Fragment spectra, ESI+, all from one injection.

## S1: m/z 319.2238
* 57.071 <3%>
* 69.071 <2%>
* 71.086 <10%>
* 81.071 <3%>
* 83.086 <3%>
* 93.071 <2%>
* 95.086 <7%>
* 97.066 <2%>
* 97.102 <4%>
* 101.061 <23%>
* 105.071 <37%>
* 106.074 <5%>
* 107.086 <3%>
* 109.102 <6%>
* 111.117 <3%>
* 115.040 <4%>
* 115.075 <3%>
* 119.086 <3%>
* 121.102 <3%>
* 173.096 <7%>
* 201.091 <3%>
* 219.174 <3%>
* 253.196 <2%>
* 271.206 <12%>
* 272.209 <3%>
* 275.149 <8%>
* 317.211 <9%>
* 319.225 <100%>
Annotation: The ion is C18H32NaO3+. Another ion of the same compound would help confirm this. Observed at 14.9 min.
Fragment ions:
57.071 C4H9+
69.071 C5H9+
71.086 C5H11+
81.071 C6H9+
83.086 C6H11+
93.071 C7H9+
95.086 C7H11+
97.066 C6H9O+
97.102 C7H13+
101.061 C5H9O2+
105.071 C8H9+
107.086 C8H11+
109.102 C8H13+
111.117 C8H15+
115.040 C5H7O3+
115.075 C6H11O2+
119.086 C9H11+
121.102 C9H13+
219.174 C15H23O+
319.225 C18H32NaO3+ precursor

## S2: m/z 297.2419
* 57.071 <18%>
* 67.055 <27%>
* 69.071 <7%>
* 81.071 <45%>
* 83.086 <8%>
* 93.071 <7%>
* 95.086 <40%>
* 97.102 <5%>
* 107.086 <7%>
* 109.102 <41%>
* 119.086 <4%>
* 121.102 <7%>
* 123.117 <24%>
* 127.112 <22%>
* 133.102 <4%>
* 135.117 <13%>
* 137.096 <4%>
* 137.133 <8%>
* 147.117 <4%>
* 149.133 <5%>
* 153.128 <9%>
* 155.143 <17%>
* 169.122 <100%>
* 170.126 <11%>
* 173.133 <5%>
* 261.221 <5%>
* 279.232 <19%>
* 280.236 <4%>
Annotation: The ion is C18H33O3+. Observed at 14.9 min.
Fragment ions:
57.071 C4H9+
67.055 C5H7+
69.071 C5H9+
81.071 C6H9+
83.086 C6H11+
93.071 C7H9+
95.086 C7H11+
97.102 C7H13+
107.086 C8H11+
109.102 C8H13+
119.086 C9H11+
121.102 C9H13+
123.117 C9H15+
127.112 C8H15O+
135.117 C10H15+
137.133 C10H17+
147.117 C11H15+
149.133 C11H17+
153.128 C10H17O+
155.143 C10H19O+
169.122 C10H17O2+
261.221 C18H29O+ loss of 2 H2O
279.232 C18H31O2+ loss of H2O

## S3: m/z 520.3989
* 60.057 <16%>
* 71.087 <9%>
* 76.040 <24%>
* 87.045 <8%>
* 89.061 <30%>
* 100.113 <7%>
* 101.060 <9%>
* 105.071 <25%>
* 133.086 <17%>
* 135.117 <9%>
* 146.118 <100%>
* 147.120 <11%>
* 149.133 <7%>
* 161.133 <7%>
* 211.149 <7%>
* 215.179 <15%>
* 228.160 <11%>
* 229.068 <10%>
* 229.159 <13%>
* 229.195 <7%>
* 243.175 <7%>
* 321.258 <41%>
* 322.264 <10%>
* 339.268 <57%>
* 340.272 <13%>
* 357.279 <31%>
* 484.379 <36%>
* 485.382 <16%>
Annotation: C31H54NO5+; most likely C31H53NO5 as [M+H]+. No structure assigned. Class: Steroids and steroid derivatives. Observed at 14.9 min.
Fragment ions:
71.087 C5H11+
76.040 C2H6NO2+
87.045 C4H7O2+
100.113 C6H14N+
101.060 C5H9O2+
105.071 C8H9+
135.117 C10H15+
146.118 C7H16NO2+
149.133 C11H17+
161.133 C12H17+
211.149 C16H19+
215.179 C16H23+
228.160 C12H22NO3+
229.159 C16H21O+
229.195 C17H25+
243.175 C17H23O+
357.279 C24H37O2+
484.379 C31H50NO3+ loss of 2 H2O

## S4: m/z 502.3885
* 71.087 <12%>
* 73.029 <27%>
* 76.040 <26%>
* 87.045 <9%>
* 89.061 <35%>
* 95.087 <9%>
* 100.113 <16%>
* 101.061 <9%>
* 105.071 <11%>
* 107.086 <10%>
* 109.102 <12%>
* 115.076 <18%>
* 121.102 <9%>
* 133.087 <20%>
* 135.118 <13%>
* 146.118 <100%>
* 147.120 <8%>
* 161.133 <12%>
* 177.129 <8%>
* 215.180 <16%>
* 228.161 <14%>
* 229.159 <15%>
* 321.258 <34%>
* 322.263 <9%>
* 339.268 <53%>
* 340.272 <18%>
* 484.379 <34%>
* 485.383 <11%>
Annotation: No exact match. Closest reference: Ile-DCA, CCC(C)C(NC(=O)CCC(C)C1CCC2C3CCC4CC(O)CCC4(C)C3CC(O)C12C)C(=O)O ([M+H-H2O]+ 488.3734), shifted by +14.0157 (+CH2). That gives C31H52NO4+. The formula is firmer than the structure. Observed at 14.9 min.
Fragment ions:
95.087 C7H11+
100.113 C6H14N+
105.071 C8H9+
107.086 C8H11+
109.102 C8H13+
121.102 C9H13+
135.118 C10H15+
146.118 C7H16NO2+
161.133 C12H17+
177.129 C12H17O+
215.180 C16H23+
228.161 C12H22NO3+
229.159 C16H21O+
339.268 C24H35O+
484.379 C31H50NO3+ loss of H2O

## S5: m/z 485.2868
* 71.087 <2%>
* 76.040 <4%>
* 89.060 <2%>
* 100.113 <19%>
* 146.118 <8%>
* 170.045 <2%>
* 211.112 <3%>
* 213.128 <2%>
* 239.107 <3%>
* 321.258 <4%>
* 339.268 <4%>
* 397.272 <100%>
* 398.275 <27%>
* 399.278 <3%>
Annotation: No annotation. Observed at 14.9 min.

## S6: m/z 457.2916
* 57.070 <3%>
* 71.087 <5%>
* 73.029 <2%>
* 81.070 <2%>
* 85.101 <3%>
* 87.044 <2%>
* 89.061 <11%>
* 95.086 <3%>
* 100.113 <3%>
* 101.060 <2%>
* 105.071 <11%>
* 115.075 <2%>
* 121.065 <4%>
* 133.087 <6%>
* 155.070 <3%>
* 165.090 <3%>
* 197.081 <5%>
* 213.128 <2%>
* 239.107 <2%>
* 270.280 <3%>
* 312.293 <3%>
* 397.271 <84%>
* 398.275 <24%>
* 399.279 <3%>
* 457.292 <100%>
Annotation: C26H42NaO5+; most likely C26H42O5 as [M+Na]+. No structure assigned. Observed at 14.9 min.
Fragment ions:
71.087 C5H11+
105.071 C8H9+
197.081 C10H13O4+
397.271 C24H38NaO3+ loss of C2H4O2
457.292 C26H42NaO5+ precursor

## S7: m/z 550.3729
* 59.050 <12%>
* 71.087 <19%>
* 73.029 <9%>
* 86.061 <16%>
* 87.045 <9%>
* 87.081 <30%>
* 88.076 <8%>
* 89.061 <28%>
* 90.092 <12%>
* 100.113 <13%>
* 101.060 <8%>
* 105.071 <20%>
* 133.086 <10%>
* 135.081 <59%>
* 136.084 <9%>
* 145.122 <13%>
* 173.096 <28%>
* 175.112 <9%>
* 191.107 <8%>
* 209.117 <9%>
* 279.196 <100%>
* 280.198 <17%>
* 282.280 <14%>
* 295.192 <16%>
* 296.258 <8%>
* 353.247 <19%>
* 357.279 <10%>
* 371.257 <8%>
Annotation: C31H52NO7+; most likely C31H48O7 as [M+NH4]+. No structure assigned. Class: Benzene and substituted derivatives. Observed at 14.9 min.
Fragment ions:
59.050 C3H7O+
71.087 C5H11+
73.029 C3H5O2+
87.045 C4H7O2+
87.081 C5H11O+
101.060 C5H9O2+
105.071 C8H9+
145.122 C8H17O2+
173.096 C12H13O+
175.112 C12H15O+
191.107 C12H15O2+
209.117 C12H17O3+
279.196 C17H27O3+
282.280 C18H36NO+
295.192 C17H27O4+
296.258 C18H34NO2+
357.279 C24H37O2+
371.257 C24H35O3+

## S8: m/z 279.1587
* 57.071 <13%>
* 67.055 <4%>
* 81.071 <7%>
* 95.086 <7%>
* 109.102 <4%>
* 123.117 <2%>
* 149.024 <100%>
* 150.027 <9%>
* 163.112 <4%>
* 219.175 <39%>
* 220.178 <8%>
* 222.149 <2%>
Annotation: [M+H]+ of C16H22O4. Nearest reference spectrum Dibutyl phthalate, CCCCOC(=O)c1ccccc1C(=O)OCCCC; the fit is partial, so an isomer is as likely. Ambiguous: Diisobutyl phthalate (CC(C)COC(=O)c1ccccc1C(=O)OCC(C)C) fits too. Belongs to Benzene and substituted derivatives. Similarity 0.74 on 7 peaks. Observed at 15.0 min.
Fragment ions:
57.071 C4H9+
67.055 C5H7+
81.071 C6H9+
95.086 C7H11+
109.102 C8H13+
123.117 C9H15+
149.024 C8H5O3+

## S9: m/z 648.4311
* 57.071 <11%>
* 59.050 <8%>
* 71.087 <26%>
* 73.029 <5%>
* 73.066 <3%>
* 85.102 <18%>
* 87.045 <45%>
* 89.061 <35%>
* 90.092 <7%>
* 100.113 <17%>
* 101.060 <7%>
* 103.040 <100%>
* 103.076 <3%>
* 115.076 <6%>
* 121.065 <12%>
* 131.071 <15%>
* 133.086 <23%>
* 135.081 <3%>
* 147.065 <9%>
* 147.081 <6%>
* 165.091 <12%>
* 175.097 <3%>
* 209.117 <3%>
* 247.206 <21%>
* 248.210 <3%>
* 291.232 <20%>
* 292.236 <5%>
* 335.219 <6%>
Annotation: The ion is C33H62NO11+. Observed at 15.0 min.
Fragment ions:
57.071 C4H9+
59.050 C3H7O+
71.087 C5H11+
73.029 C3H5O2+
85.102 C6H13+
87.045 C4H7O2+
89.061 C4H9O2+
101.060 C5H9O2+
103.040 C4H7O3+
115.076 C6H11O2+
131.071 C6H11O3+
133.086 C6H13O3+
147.065 C6H11O4+
147.081 C10H11O+
165.091 C10H13O2+
247.206 C17H27O+
291.232 C19H31O2+

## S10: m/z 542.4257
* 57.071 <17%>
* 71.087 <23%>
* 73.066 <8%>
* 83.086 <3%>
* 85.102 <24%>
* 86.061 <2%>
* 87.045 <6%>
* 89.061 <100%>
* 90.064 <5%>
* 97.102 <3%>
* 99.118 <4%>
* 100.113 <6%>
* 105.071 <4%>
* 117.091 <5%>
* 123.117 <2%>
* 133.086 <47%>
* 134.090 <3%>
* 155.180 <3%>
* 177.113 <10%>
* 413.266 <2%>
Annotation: The ion is C27H60NO9+. Observed at 15.0 min.
Fragment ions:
57.071 C4H9+
71.087 C5H11+
73.066 C4H9O+
85.102 C6H13+
87.045 C4H7O2+
89.061 C4H9O2+
105.071 C8H9+
117.091 C6H13O2+
133.086 C6H13O3+
177.113 C8H17O4+

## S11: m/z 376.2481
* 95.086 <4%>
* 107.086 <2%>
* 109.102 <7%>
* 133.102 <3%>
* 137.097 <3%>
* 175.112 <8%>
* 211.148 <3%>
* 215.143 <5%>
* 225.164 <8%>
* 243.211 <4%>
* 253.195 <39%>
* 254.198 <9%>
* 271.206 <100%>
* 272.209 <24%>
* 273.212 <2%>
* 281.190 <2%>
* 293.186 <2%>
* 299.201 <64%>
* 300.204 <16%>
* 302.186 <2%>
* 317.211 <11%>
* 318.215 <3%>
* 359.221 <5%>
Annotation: The ion is C22H34NO4+. Class: Prenol lipids. Observed at 15.1 min.
Fragment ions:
109.102 C8H13+
175.112 C12H15O+
215.143 C15H19O+
225.164 C17H21+
253.195 C19H25+
271.206 C19H27O+
299.201 C20H27O2+ loss of C2H7NO2
317.211 C20H29O3+ loss of C2H5NO
359.221 C22H31O4+ loss of NH3

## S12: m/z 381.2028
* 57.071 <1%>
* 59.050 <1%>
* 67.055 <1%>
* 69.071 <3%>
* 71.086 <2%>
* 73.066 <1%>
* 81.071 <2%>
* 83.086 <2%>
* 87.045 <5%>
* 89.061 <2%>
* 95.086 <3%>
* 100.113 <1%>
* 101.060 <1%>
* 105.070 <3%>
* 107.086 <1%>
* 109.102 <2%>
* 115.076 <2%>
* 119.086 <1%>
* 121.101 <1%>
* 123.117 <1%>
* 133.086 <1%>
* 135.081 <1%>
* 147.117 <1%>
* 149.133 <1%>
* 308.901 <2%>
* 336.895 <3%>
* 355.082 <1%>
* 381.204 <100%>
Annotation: C22H30NaO4+; most likely C22H30O4 as [M+Na]+. No structure assigned. Observed at 15.1 min.
Fragment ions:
57.071 C4H9+
59.050 C3H7O+
67.055 C5H7+
69.071 C5H9+
71.086 C5H11+
73.066 C4H9O+
81.071 C6H9+
83.086 C6H11+
87.045 C4H7O2+
95.086 C7H11+
101.060 C5H9O2+
105.070 C8H9+
107.086 C8H11+
109.102 C8H13+
115.076 C6H11O2+
119.086 C9H11+
121.101 C9H13+
123.117 C9H15+
147.117 C11H15+
149.133 C11H17+
381.204 C22H30NaO4+ precursor
Candidates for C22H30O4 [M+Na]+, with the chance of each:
Canrenoic acid, CC12CCC(=O)C=C1C=CC1C2CCC2(C)C1CCC2(O)CCC(=O)O, p=11%
delta(9)-Tetrahydrocannabinolic acid, CCCCCc1cc2c(c(O)c1C(=O)O)C1C=C(C)CCC1C(C)(C)O2, p=4%
none of these, p=85%

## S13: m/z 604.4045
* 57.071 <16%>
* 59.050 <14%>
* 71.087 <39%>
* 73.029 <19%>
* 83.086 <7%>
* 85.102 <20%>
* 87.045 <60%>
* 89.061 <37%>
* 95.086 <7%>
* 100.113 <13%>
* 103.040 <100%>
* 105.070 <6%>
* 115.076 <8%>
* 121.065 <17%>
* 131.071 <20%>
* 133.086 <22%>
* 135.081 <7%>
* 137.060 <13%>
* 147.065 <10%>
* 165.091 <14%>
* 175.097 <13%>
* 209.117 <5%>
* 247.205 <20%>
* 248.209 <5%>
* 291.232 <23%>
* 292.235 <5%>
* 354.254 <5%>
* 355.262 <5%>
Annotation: The ion is C31H58NO10+. Class: Phenol ethers. Observed at 15.1 min.
Fragment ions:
57.071 C4H9+
59.050 C3H7O+
71.087 C5H11+
73.029 C3H5O2+
83.086 C6H11+
85.102 C6H13+
87.045 C4H7O2+
89.061 C4H9O2+
95.086 C7H11+
103.040 C4H7O3+
105.070 C8H9+
115.076 C6H11O2+
131.071 C6H11O3+
133.086 C6H13O3+
137.060 C8H9O2+
147.065 C6H11O4+
165.091 C10H13O2+
175.097 C8H15O4+
209.117 C12H17O3+
247.205 C17H27O+
291.232 C19H31O2+

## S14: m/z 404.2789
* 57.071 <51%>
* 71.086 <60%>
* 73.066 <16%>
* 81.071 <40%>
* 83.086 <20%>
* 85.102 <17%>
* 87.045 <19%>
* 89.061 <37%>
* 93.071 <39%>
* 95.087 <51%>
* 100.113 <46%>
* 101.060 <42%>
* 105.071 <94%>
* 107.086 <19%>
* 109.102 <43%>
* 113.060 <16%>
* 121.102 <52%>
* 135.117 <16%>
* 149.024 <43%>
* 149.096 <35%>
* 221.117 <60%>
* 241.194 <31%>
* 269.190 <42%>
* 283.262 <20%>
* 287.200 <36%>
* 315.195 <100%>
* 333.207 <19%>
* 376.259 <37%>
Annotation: The ion is C24H38NO4+. Observed at 15.1 min.
Fragment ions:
57.071 C4H9+
71.086 C5H11+
73.066 C4H9O+
81.071 C6H9+
83.086 C6H11+
85.102 C6H13+
87.045 C4H7O2+
93.071 C7H9+
95.087 C7H11+
101.060 C5H9O2+
105.071 C8H9+
107.086 C8H11+
109.102 C8H13+
113.060 C6H9O2+
121.102 C9H13+
135.117 C10H15+
149.024 C8H5O3+
149.096 C10H13O+
221.117 C13H17O3+
269.190 C19H25O+
287.200 C19H27O2+
315.195 C20H27O3+ loss of C4H11NO
333.207 C20H29O4+ loss of C4H9N

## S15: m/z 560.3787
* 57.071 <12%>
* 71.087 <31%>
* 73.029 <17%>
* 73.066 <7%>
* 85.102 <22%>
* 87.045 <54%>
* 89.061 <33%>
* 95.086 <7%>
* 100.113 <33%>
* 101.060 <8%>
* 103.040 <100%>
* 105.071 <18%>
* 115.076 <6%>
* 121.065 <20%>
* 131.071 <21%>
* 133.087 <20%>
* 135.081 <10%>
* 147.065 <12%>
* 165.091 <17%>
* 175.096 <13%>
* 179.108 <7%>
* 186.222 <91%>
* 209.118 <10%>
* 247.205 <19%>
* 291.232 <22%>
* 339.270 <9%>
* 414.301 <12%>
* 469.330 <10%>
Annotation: The ion is C29H54NO9+. Observed at 15.1 min.
Fragment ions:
57.071 C4H9+
71.087 C5H11+
73.029 C3H5O2+
73.066 C4H9O+
85.102 C6H13+
87.045 C4H7O2+
89.061 C4H9O2+
95.086 C7H11+
101.060 C5H9O2+
103.040 C4H7O3+
105.071 C8H9+
115.076 C6H11O2+
131.071 C6H11O3+
133.087 C6H13O3+
147.065 C6H11O4+
165.091 C10H13O2+
175.096 C8H15O4+
179.108 C11H15O2+
186.222 C12H28N+
209.118 C12H17O3+
247.205 C17H27O+
291.232 C19H31O2+
414.301 C26H40NO3+

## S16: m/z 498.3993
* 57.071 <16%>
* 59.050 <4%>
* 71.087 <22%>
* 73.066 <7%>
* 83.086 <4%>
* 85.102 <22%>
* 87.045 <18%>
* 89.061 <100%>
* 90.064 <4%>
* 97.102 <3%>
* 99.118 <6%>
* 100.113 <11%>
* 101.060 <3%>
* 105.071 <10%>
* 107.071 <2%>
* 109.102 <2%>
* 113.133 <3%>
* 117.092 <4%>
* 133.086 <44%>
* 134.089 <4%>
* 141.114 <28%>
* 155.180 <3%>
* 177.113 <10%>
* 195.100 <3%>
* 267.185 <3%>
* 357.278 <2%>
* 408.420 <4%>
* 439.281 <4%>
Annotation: C25H56NO8+; most likely C25H52O8 as [M+NH4]+. No structure assigned. Observed at 15.1 min.
Fragment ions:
57.071 C4H9+
71.087 C5H11+
73.066 C4H9O+
85.102 C6H13+
87.045 C4H7O2+
89.061 C4H9O2+
99.118 C7H15+
105.071 C8H9+
117.092 C6H13O2+
133.086 C6H13O3+
177.113 C8H17O4+
Candidates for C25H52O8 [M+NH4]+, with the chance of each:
CCCCCCCCCCCOCCOCCOCCOCCOCCOCCOCCO, p=47%
none of these, p=53%

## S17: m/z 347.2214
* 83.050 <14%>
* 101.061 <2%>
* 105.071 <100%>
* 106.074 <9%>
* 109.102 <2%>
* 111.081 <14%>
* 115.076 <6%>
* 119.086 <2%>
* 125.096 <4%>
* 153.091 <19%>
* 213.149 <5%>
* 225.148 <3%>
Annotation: C21H31O4+; most likely C21H30O4 as [M+H]+. No structure assigned. Observed at 15.1 min.
Fragment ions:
83.050 C5H7O+
105.071 C8H9+
111.081 C7H11O+
115.076 C6H11O2+
153.091 C9H13O2+
213.149 C12H21O3+

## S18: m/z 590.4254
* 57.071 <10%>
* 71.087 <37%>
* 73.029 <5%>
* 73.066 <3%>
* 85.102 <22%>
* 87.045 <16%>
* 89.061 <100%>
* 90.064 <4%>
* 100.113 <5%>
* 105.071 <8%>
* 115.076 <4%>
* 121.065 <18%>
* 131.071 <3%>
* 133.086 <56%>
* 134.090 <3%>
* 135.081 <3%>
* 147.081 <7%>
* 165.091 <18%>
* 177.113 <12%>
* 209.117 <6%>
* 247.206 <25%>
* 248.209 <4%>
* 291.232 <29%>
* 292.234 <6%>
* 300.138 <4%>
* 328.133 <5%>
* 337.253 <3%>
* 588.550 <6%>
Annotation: The ion is C31H60NO9+. Class: Phenol ethers. Observed at 15.2 min.
Fragment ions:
57.071 C4H9+
71.087 C5H11+
73.029 C3H5O2+
85.102 C6H13+
87.045 C4H7O2+
105.071 C8H9+
115.076 C6H11O2+
147.081 C10H11O+
165.091 C10H13O2+
209.117 C12H17O3+
247.206 C17H27O+
291.232 C19H31O2+

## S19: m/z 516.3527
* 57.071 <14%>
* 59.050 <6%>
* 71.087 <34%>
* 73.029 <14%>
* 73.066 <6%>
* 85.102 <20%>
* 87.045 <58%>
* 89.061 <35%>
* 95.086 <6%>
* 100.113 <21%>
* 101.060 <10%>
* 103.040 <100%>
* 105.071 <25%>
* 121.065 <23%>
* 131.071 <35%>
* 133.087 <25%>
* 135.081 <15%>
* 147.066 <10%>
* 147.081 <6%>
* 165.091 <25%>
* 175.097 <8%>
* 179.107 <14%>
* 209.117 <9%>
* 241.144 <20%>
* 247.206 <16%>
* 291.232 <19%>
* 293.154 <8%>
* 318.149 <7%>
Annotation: The ion is C27H50NO8+. Observed at 15.2 min.
Fragment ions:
57.071 C4H9+
59.050 C3H7O+
71.087 C5H11+
73.029 C3H5O2+
73.066 C4H9O+
85.102 C6H13+
87.045 C4H7O2+
95.086 C7H11+
101.060 C5H9O2+
103.040 C4H7O3+
105.071 C8H9+
131.071 C6H11O3+
147.066 C6H11O4+
147.081 C10H11O+
165.091 C10H13O2+
175.097 C8H15O4+
179.107 C11H15O2+
209.117 C12H17O3+
241.144 C13H21O4+
247.206 C17H27O+
291.232 C19H31O2+

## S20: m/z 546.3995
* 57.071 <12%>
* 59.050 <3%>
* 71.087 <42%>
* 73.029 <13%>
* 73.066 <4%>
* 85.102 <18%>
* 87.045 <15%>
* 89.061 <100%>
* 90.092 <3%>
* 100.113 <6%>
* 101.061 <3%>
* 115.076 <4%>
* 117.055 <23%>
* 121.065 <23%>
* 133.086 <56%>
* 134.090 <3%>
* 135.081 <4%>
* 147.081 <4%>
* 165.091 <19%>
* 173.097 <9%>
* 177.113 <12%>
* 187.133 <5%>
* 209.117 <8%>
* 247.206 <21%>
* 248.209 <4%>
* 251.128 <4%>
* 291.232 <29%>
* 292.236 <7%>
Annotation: The ion is C29H56NO8+. Observed at 15.2 min.
Fragment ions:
57.071 C4H9+
71.087 C5H11+
73.029 C3H5O2+
85.102 C6H13+
87.045 C4H7O2+
117.055 C5H9O3+
147.081 C10H11O+
165.091 C10H13O2+
173.097 C12H13O+
187.133 C10H19O3+
209.117 C12H17O3+
247.206 C17H27O+
251.128 C14H19O4+
291.232 C19H31O2+

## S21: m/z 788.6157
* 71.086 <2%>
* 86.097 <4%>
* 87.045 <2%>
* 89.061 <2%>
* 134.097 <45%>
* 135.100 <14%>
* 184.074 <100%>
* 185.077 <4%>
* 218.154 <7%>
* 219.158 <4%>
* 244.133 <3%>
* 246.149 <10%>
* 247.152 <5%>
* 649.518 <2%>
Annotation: Level 3: PC 36:1 | C44H86NO8P | [M+H]+. Observed at 15.2 min.
Fragment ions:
86.097 C5H12N+
134.097 C9H12N+
184.074 C5H15NO4P+
218.154 C14H20NO+
246.149 C15H20NO2+

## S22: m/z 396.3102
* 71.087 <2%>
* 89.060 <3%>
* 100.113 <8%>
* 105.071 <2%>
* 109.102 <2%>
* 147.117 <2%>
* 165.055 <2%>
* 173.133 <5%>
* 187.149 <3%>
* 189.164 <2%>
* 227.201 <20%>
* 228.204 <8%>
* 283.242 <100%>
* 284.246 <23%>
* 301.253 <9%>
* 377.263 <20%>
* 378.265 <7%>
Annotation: C23H42NO4+; most likely C23H38O4 as [M+NH4]+. No structure assigned. Class: Steroids and steroid derivatives. Observed at 15.2 min.
Fragment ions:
173.133 C13H17+
227.201 C14H27O2+
283.242 C21H31+
301.253 C21H33O+ loss of C2H9NO3

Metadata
Organism: Fusarium fujikuroi
Mass spectrometer: Q Exactive
Medium: low-nitrogen ICI medium (6 mM NH4NO3)
Treatment: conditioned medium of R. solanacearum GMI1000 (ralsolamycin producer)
Material: culture extract
Dataset: Fusarium
MassIVE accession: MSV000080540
